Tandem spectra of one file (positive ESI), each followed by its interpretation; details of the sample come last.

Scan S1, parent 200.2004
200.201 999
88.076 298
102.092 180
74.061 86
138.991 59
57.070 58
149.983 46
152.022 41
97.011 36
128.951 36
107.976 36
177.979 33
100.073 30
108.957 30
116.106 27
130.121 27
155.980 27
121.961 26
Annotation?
C12H26NO+; most likely C12H25NO as [M+H]+. No structure assigned. Eluted at 9.3 min.
Chance of each structure for C12H25NO [M+H]+: Dodecanamide, CCCCCCCCCCCC(N)=O, p=0.49; something else, p=0.51
Annotated peaks: m/z 57.070 C4H9+; m/z 88.076 C4H10NO+; m/z 102.092 C5H12NO+ (loss of C7H14); m/z 200.201 C12H26NO+ (precursor)

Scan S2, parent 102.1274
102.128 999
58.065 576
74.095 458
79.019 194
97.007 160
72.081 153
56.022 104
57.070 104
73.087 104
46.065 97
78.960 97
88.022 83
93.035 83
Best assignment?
C6H16N+; most likely C6H15N as [M+H]+. No structure assigned. Likely class: Organonitrogen compounds. Eluted at 0.9 min.
Chance of each structure for C6H15N [M+H]+: Triethylamine, CCN(CC)CC, p=0.38; hexylamine, CCCCCCN, p=0.17; methanidyl(pentan-2-yl)azanium, [CH2-][NH2+]C(C)CCC, p=0.11; something else, p=0.34
Annotated peaks: m/z 46.065 C2H8N+ (loss of C4H8); m/z 57.070 C4H9+ (loss of C2H7N); m/z 58.065 C3H8N+ (loss of C3H8); m/z 72.081 C4H10N+ (loss of C2H6); m/z 74.095 C4H12N+ (loss of C2H4); m/z 102.128 C6H16N+ (precursor)

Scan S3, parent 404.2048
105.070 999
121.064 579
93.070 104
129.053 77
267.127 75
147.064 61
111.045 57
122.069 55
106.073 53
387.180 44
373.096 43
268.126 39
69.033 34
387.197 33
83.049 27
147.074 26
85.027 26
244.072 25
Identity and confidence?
C22H30NO6+; most likely C22H26O6 as [M+NH4]+. No structure assigned. Eluted at 8.7 min.
Chance of each structure for C22H26O6 [M+NH4]+: Cc1ccc(C2OC3COC(c4ccc(C)cc4)OC3C(C(O)CO)O2)cc1, p=0.47; Cc1ccc(C2OCC(C(O)C(O)C3COC(c4ccc(C)cc4)O3)O2)cc1, p=0.09; Cc1ccccc1C1OC2COC(c3ccccc3C)OC2C(C(O)CO)O1, p=0.04; Cc1ccc(C2OCC(C3OC(c4ccc(C)cc4)OC3C(O)CO)O2)cc1, p=0.03; something else, p=0.37
Annotated peaks: m/z 93.070 C7H9+; m/z 105.070 C8H9+; m/z 111.045 C6H7O2+; m/z 121.064 C8H9O+; m/z 147.064 C6H11O4+; m/z 387.180 C22H27O6+ (loss of NH3)

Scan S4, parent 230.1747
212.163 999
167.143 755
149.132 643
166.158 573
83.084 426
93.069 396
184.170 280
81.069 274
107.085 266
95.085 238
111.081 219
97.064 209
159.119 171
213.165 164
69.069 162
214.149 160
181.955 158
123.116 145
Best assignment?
C12H24NO3+; most likely C12H23NO3 as [M+H]+. No structure assigned. Eluted at 7.4 min.
Annotated peaks: m/z 69.069 C5H9+; m/z 81.069 C6H9+; m/z 93.069 C7H9+; m/z 95.085 C7H11+; m/z 97.064 C6H9O+; m/z 107.085 C8H11+; m/z 111.081 C7H11O+; m/z 123.116 C9H15+; m/z 149.132 C11H17+ (loss of CH7NO3); m/z 167.143 C11H19O+ (loss of CH5NO2); m/z 184.170 C11H22NO+ (loss of CH2O2); m/z 212.163 C12H22NO2+ (loss of H2O)

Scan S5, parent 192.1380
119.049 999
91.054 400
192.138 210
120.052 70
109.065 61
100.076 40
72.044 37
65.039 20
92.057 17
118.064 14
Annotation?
Neutral formula C12H17NO ([M+H]+); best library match DEET, SMILES CCN(CC)C(=O)c1cccc(C)c1. Eluted at 8.0 min.
Annotated peaks: m/z 72.044 C3H6NO+; m/z 91.054 C7H7+ (*c1cccc(C)c1); m/z 100.076 C5H10NO+ (*C(=O)N(CC)CC); m/z 109.065 C7H9O+ (loss of C5H9N); m/z 119.049 C8H7O+ (*C(=O)c1cccc(C)c1); m/z 192.138 C12H18NO+ (precursor)

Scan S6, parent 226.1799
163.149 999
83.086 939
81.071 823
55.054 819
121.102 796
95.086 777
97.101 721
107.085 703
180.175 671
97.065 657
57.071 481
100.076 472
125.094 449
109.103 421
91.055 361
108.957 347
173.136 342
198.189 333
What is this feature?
Ion formula C13H24NO2+; adduct and structure open. Eluted at 7.8 min.
Annotated peaks: m/z 55.054 C4H7+; m/z 57.071 C4H9+; m/z 81.071 C6H9+; m/z 83.086 C6H11+; m/z 91.055 C7H7+; m/z 95.086 C7H11+; m/z 97.065 C6H9O+; m/z 97.101 C7H13+; m/z 100.076 C5H10NO+; m/z 107.085 C8H11+; m/z 121.102 C9H13+; m/z 163.149 C12H19+ (loss of CH5NO2); m/z 180.175 C12H22N+ (loss of CH2O2)

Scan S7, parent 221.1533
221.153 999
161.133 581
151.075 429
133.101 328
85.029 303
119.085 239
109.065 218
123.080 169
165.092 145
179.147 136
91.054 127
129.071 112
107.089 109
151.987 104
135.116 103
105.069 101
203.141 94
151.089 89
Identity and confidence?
Ion formula C14H21O2+; adduct and structure open. Eluted at 9.0 min.
Annotated peaks: m/z 85.029 C4H5O2+; m/z 91.054 C7H7+; m/z 105.069 C8H9+; m/z 109.065 C7H9O+; m/z 119.085 C9H11+; m/z 123.080 C8H11O+ (loss of C6H10O); m/z 133.101 C10H13+ (loss of C4H8O2); m/z 135.116 C10H15+ (loss of C4H6O2); m/z 151.075 C9H11O2+ (loss of C5H10); m/z 161.133 C12H17+ (loss of C2H4O2); m/z 165.092 C10H13O2+ (loss of C4H8); m/z 221.153 C14H21O2+ (precursor)

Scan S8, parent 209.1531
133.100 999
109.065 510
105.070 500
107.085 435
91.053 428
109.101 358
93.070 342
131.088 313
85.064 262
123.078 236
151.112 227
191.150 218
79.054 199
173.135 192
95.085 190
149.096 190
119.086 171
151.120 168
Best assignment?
Ion formula C13H21O2+; adduct and structure open. Eluted at 8.6 min.
Annotated peaks: m/z 79.054 C6H7+; m/z 85.064 C5H9O+; m/z 91.053 C7H7+; m/z 93.070 C7H9+; m/z 95.085 C7H11+; m/z 105.070 C8H9+; m/z 107.085 C8H11+; m/z 109.065 C7H9O+; m/z 109.101 C8H13+; m/z 119.086 C9H11+ (loss of C4H10O2); m/z 133.100 C10H13+ (loss of C3H8O2); m/z 149.096 C10H13O+ (loss of C3H8O); m/z 151.112 C10H15O+ (loss of C3H6O)

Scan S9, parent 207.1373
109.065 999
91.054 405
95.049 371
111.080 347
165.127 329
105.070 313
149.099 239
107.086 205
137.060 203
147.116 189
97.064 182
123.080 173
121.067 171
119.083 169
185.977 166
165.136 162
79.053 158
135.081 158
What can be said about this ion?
Ion formula C13H19O2+; adduct and structure open. Eluted at 7.9 min.
Chance of each structure for C13H18O2 [M+H]+: CC1=CCC2(O1)C(C)=CC(=O)CC2(C)C, p=0.22; C=CC1(O)CCCC2=CC(=O)CCC21C, p=0.03; something else, p=0.75
Annotated peaks: m/z 91.054 C7H7+; m/z 95.049 C6H7O+; m/z 97.064 C6H9O+; m/z 105.070 C8H9+; m/z 107.086 C8H11+; m/z 109.065 C7H9O+ (loss of C6H10O); m/z 111.080 C7H11O+ (loss of C6H8O); m/z 123.080 C8H11O+ (loss of C5H8O); m/z 135.081 C9H11O+ (loss of C4H8O); m/z 137.060 C8H9O2+ (loss of C5H10); m/z 165.127 C11H17O+ (loss of C2H2O)

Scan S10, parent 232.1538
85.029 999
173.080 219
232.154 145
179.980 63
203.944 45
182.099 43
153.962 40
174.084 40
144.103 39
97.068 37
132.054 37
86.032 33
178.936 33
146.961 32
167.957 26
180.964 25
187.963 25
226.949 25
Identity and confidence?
Level 3: CAR 4:0 | C11H21NO4 | [M+H]+. Eluted at 1.1 min.
Annotated peaks: m/z 85.029 C4H5O2+; m/z 173.080 C8H13O4+ (loss of C3H9N); m/z 232.154 C11H22NO4+ (precursor)

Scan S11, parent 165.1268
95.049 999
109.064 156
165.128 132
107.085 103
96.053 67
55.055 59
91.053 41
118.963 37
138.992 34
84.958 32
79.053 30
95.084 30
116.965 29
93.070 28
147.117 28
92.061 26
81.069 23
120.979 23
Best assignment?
Ion formula C11H17O+; adduct and structure open. Eluted at 7.5 min.
Annotated peaks: m/z 55.055 C4H7+; m/z 91.053 C7H7+ (loss of C4H10O); m/z 95.049 C6H7O+ (loss of C5H10); m/z 107.085 C8H11+ (loss of C3H6O); m/z 109.064 C7H9O+ (loss of C4H8); m/z 165.128 C11H17O+ (precursor)

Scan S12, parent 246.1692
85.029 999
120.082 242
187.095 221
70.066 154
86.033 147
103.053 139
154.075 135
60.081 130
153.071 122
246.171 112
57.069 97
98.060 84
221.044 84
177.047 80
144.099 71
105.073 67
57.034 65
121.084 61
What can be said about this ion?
Ion formula C12H24NO4+; adduct and structure open. Eluted at 2.7 min.
Annotated peaks: m/z 57.034 C3H5O+; m/z 57.069 C4H9+; m/z 60.081 C3H10N+; m/z 70.066 C4H8N+; m/z 85.029 C4H5O2+; m/z 98.060 C5H8NO+; m/z 120.082 C8H10N+; m/z 246.171 C12H24NO4+ (precursor)

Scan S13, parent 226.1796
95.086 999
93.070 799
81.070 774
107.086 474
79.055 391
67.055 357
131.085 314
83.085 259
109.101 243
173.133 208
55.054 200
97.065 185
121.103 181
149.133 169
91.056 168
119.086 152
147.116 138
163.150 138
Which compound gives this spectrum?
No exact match. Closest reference: Brassylic acid, O=C(O)CCCCCCCCCCCC(=O)O ([M+H-H2O]+ 227.1642), shifted by -0.9840 (+HN -O). Ion formula C13H24NO2+. The scaffold is a hypothesis. Eluted at 10.9 min.
Annotated peaks: m/z 79.055 C6H7+; m/z 81.070 C6H9+; m/z 83.085 C6H11+; m/z 93.070 C7H9+; m/z 95.086 C7H11+; m/z 97.065 C6H9O+; m/z 107.086 C8H11+; m/z 109.101 C8H13+; m/z 119.086 C9H11+; m/z 131.085 C10H11+ (loss of C3H13NO2); m/z 149.133 C11H17+ (loss of C2H7NO2); m/z 173.133 C13H17+ (loss of 2 H2O + NH3)

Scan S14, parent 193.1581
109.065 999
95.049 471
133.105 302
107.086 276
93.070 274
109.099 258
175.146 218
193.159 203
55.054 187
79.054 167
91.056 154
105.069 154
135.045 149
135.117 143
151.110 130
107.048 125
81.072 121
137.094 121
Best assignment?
Ion formula C13H21O+; adduct and structure open. Eluted at 9.5 min.
Chance of each structure for C13H20O [M+H]+: Ionone, CC(=O)C=CC1C(C)=CCCC1(C)C, p=0.39; pseudoionone, CC(=O)C=CC=C(C)CCC=C(C)C, p=0.10; 7-methyl-4-propan-2-yl-1,3,3a,4,5,7a-hexahydroinden-2-one, CC1=CCC(C(C)C)C2CC(=O)CC12, p=0.04; something else, p=0.47
Annotated peaks: m/z 55.054 C4H7+; m/z 79.054 C6H7+; m/z 93.070 C7H9+; m/z 95.049 C6H7O+ (loss of C7H14); m/z 105.069 C8H9+ (loss of C5H12O); m/z 107.086 C8H11+ (loss of C5H10O); m/z 109.065 C7H9O+ (loss of C6H12); m/z 135.117 C10H15+ (loss of C3H6O); m/z 193.159 C13H21O+ (precursor)

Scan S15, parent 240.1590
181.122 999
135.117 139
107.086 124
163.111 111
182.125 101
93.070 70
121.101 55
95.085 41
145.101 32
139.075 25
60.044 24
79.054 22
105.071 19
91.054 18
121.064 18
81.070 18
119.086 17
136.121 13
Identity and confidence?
Ion formula C13H22NO3+; adduct and structure open. Eluted at 8.0 min.
Annotated peaks: m/z 93.070 C7H9+; m/z 95.085 C7H11+; m/z 107.086 C8H11+; m/z 121.101 C9H13+; m/z 135.117 C10H15+; m/z 163.111 C11H15O+ (loss of C2H7NO2); m/z 181.122 C11H17O2+ (loss of C2H5NO)

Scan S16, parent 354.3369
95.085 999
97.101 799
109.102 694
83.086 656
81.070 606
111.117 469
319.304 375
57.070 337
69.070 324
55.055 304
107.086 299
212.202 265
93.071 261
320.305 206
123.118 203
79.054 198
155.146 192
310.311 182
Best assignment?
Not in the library, but it fragments like FA 22:1 amide offset by +15.9949 = +O. So [M+H]+ of C22H43NO2. Treat the relationship as a lead only. Eluted at 10.7 min.
Annotated peaks: m/z 55.055 C4H7+; m/z 57.070 C4H9+; m/z 69.070 C5H9+; m/z 79.054 C6H7+; m/z 81.070 C6H9+; m/z 83.086 C6H11+; m/z 95.085 C7H11+; m/z 97.101 C7H13+; m/z 107.086 C8H11+; m/z 109.102 C8H13+; m/z 111.117 C8H15+

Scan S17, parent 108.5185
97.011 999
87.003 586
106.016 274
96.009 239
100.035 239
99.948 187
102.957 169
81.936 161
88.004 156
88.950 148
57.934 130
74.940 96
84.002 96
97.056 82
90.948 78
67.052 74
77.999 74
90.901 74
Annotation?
No annotation. Eluted at 10.4 min.

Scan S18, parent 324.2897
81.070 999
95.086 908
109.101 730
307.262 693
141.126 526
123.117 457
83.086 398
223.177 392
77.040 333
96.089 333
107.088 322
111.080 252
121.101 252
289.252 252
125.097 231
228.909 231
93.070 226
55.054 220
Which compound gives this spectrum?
Ion formula C20H38NO2+; adduct and structure open. Eluted at 10.0 min.
Annotated peaks: m/z 55.054 C4H7+; m/z 81.070 C6H9+; m/z 83.086 C6H11+; m/z 93.070 C7H9+; m/z 95.086 C7H11+; m/z 109.101 C8H13+; m/z 111.080 C7H11O+; m/z 121.101 C9H13+; m/z 123.117 C9H15+; m/z 125.097 C8H13O+; m/z 289.252 C20H33O+ (loss of H2O + NH3); m/z 307.262 C20H35O2+ (loss of NH3)

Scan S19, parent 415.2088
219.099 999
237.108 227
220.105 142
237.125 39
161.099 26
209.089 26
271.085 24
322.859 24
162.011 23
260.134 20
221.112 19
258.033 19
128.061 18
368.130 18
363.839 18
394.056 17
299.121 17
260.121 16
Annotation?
Ion formula C22H32NaO6+; adduct and structure open. This ion alone may not settle the call. Eluted at 6.0 min.
Annotated peaks: m/z 219.099 C11H16NaO3+

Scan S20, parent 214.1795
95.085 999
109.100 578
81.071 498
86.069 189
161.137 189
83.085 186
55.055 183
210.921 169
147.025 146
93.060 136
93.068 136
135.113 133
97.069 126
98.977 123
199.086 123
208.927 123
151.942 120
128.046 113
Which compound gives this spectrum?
Ion formula C12H24NO2+; adduct and structure open. Eluted at 7.8 min.
Annotated peaks: m/z 55.055 C4H7+; m/z 81.071 C6H9+; m/z 83.085 C6H11+; m/z 95.085 C7H11+; m/z 109.100 C8H13+

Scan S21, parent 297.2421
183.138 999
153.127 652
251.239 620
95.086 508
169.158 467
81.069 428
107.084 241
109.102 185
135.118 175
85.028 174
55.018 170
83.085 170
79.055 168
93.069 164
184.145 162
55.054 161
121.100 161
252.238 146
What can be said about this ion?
Ion formula C18H33O3+; adduct and structure open. Eluted at 10.0 min.
Annotated peaks: m/z 55.018 C3H3O+; m/z 55.054 C4H7+; m/z 79.055 C6H7+; m/z 83.085 C6H11+; m/z 85.028 C4H5O2+; m/z 95.086 C7H11+; m/z 153.127 C10H17O+; m/z 169.158 C11H21O+; m/z 183.138 C11H19O2+

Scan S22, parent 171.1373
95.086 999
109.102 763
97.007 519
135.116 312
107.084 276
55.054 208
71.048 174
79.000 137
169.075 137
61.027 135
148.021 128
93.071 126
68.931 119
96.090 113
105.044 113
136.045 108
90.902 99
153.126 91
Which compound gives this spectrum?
C10H19O2+; most likely C10H18O2 as [M+H]+. No structure assigned. Eluted at 7.1 min.
Chance of each structure for C10H18O2 [M+H]+: delta-Decalactone, CCCCCC1CCCC(=O)O1, p=0.25; gamma-Decalactone, CCCCCCC1CCC(=O)O1, p=0.06; something else, p=0.69
Annotated peaks: m/z 55.054 C4H7+; m/z 93.071 C7H9+ (loss of C3H10O2); m/z 95.086 C7H11+ (loss of C3H8O2); m/z 109.102 C8H13+ (loss of C2H6O2); m/z 135.116 C10H15+ (loss of 2 H2O)

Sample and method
Sample origin: Dictyotales
Mass spectrometer: UHPLC-ESI-MS qTof
Preparation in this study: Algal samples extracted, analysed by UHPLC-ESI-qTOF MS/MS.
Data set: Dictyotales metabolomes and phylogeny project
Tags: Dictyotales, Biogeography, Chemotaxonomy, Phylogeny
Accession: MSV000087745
